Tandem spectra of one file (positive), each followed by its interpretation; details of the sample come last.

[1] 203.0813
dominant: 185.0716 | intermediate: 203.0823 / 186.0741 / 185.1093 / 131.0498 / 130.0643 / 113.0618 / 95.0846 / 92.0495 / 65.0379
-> Likely formula C11H10N2O2 ([M+H]+, ion C11H11N2O2+). Elutes at 1063 s.
Candidates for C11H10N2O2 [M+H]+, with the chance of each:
  0.22 Vasicinone, O=c1c2ccccc2nc2n1CCC2O
  0.04 3,5-diaminonaphthalene-2-carboxylic acid, Nc1cc2c(N)cccc2cc1C(=O)O
  0.03 1,5-diaminonaphthalene-2-carboxylic acid, Nc1cccc2c(N)c(C(=O)O)ccc12
  0.71 none of these
Peak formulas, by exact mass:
  65.0379: C5H5+ (C6H6N2O2 lost)
  92.0495: C6H6N+ (C5H5NO2 lost)
  130.0643: C9H8N+ (C2H3NO2 lost)
  131.0498: C9H7O+ (C2H4N2O lost)
  185.0716: C11H9N2O+ (H2O lost)
  203.0823: C11H11N2O2+ (precursor)

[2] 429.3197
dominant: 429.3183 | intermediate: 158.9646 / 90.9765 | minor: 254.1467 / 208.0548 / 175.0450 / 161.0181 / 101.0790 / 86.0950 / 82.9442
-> Unassigned. Elutes at 1064 s.

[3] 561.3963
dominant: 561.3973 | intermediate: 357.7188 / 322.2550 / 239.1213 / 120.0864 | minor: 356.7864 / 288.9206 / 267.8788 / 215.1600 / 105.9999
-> Unassigned. Elutes at 1064 s.

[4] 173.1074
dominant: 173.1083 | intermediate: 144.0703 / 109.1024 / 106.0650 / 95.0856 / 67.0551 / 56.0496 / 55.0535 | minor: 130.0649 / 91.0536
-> Composition C11H13N2+; not identified further. Elutes at 1068 s.
Peak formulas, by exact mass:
  55.0535: C4H7+ (C7H6N2 lost)
  56.0496: C3H6N+ (C8H7N lost)
  67.0551: C5H7+ (C6H6N2 lost)
  91.0536: C7H7+ (C4H6N2 lost)
  95.0856: C7H11+ (C4H2N2 lost)
  106.0650: C7H8N+ (C4H5N lost)
  130.0649: C9H8N+ (C2H5N lost)
  173.1083: C11H13N2+ (precursor)

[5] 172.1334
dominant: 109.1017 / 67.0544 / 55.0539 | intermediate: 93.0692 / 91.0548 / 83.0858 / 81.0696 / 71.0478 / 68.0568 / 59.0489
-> Composition C9H18NO2+; not identified further. Elutes at 1070 s.
Peak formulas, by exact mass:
  55.0539: C4H7+ (C5H11NO2 lost)
  59.0489: C3H7O+ (C6H11NO lost)
  67.0544: C5H7+ (C4H11NO2 lost)
  81.0696: C6H9+ (C3H9NO2 lost)
  83.0858: C6H11+ (C3H7NO2 lost)
  91.0548: C7H7+ (C2H11NO2 lost)
  93.0692: C7H9+ (C2H9NO2 lost)
  109.1017: C8H13+ (CH5NO2 lost)

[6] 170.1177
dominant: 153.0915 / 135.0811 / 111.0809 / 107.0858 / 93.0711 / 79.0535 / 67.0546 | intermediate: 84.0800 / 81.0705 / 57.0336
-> Composition C9H16NO2+; not identified further. Elutes at 1074 s.
Peak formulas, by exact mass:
  57.0336: C3H5O+ (C6H11NO lost)
  67.0546: C5H7+ (C4H9NO2 lost)
  79.0535: C6H7+ (C3H9NO2 lost)
  81.0705: C6H9+ (C3H7NO2 lost)
  84.0800: C5H10N+ (C4H6O2 lost)
  107.0858: C8H11+ (CH5NO2 lost)
  111.0809: C7H11O+ (C2H5NO lost)
  135.0811: C9H11O+ (H2O + NH3 lost)
  153.0915: C9H13O2+ (NH3 lost)

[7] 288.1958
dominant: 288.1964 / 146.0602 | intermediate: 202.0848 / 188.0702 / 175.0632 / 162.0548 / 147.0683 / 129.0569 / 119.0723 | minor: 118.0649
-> Composition C18H26NO2+; not identified further. Likely class: Quinolines and derivatives. Elutes at 1074 s.
Peak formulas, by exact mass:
  118.0649: C8H8N+ (C10H18O2 lost)
  119.0723: C8H9N+•
  129.0569: C9H7N+•
  146.0602: C9H8NO+ (C9H18O lost)
  147.0683: C9H9NO+•
  162.0548: C9H8NO2+ (C9H18 lost)
  175.0632: C10H9NO2+•
  188.0702: C11H10NO2+ (C7H16 lost)
  288.1964: C18H26NO2+ (precursor)

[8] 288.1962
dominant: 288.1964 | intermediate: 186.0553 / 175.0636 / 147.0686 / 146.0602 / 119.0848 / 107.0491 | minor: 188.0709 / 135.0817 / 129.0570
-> Composition C18H26NO2+; not identified further. Elutes at 1085 s.
Peak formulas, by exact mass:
  107.0491: C7H7O+ (C11H19NO lost)
  119.0848: C9H11+ (C9H15NO2 lost)
  129.0570: C9H7N+•
  146.0602: C9H8NO+ (C9H18O lost)
  147.0686: C9H9NO+•
  175.0636: C10H9NO2+•
  188.0709: C11H10NO2+ (C7H16 lost)
  288.1964: C18H26NO2+ (precursor)

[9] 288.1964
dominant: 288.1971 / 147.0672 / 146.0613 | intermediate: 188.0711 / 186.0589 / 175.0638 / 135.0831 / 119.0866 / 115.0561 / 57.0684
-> Composition C18H26NO2+; not identified further. Elutes at 1087 s.
Peak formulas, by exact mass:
  119.0866: C9H11+ (C9H15NO2 lost)
  147.0672: C9H9NO+•
  175.0638: C10H9NO2+•
  188.0711: C11H10NO2+ (C7H16 lost)
  288.1971: C18H26NO2+ (precursor)

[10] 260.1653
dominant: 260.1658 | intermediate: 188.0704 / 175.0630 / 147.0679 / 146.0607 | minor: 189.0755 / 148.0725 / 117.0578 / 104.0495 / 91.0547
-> Level 3: C16H21NO2 | [M+H]+ | 2-heptyl-3-hydroxy-4(1H)-Quinolone or isomer | CCCCCCCc1[nH]c2ccccc2c(=O)c1O. Compound class: Organoheterocyclic compounds / Quinolines and derivatives. Elutes at 1088 s.
Peak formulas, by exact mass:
  91.0547: C7H7+ (C9H15NO2 lost)
  104.0495: C7H6N+ (C9H16O2 lost)
  117.0578: C8H7N+•
  146.0607: C9H8NO+ (C7H14O lost)
  147.0679: C9H9NO+•
  175.0630: C10H9NO2+•
  188.0704: C11H10NO2+ (C5H12 lost)
  260.1658: C16H22NO2+ (precursor)

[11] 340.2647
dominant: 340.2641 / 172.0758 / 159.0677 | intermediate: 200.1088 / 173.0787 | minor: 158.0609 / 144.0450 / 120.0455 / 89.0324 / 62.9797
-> Likely formula C23H33NO ([M+H]+, ion C23H34NO+). Likely class: Quinolines and derivatives. Elutes at 1088 s.
Candidates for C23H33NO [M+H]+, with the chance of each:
  0.14 CCCCC=CCCCCCCCCc1cc(=O)c2ccccc2[nH]1 (in silico)
  0.86 none of these
Peak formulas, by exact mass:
  144.0450: C9H6NO+ (C14H28 lost)
  158.0609: C10H8NO+ (C13H26 lost)
  159.0677: C10H9NO+•
  172.0758: C11H10NO+ (C12H24 lost)
  340.2641: C23H34NO+ (precursor)

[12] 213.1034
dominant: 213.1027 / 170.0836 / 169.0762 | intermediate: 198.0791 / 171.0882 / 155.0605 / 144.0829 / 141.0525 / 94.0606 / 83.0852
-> Level 2: Harmine | C13H12N2O | [M+H]+ | COc1ccc2c(c1)[nH]c1c(C)nccc12 A positional isomer or stereoisomer could give the same spectrum. Class: Harmala alkaloids. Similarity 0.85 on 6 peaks. Elutes at 1091 s.
Peak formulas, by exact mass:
  155.0605: C10H7N2+ (C3H6O lost)
  169.0762: C11H9N2+ (C2H4O lost)
  170.0836: C11H10N2+•
  198.0791: C12H10N2O+•
  213.1027: C13H13N2O+ (precursor)

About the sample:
Species: Pseudomonas aeruginosa
Mass spectrometer: timsTOF Pro
Study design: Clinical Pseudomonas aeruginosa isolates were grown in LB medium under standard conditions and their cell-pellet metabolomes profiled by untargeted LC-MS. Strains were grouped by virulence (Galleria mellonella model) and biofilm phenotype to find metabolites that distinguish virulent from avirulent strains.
Sample metadata: extract: methanol; material: bacterial cell pellet; method: reversed-phase C18 LC-MS, ESI positive, timsTOF Pro; medium: LB medium; time: grown to OD600 about 2; strain: isolate CH2690
Project: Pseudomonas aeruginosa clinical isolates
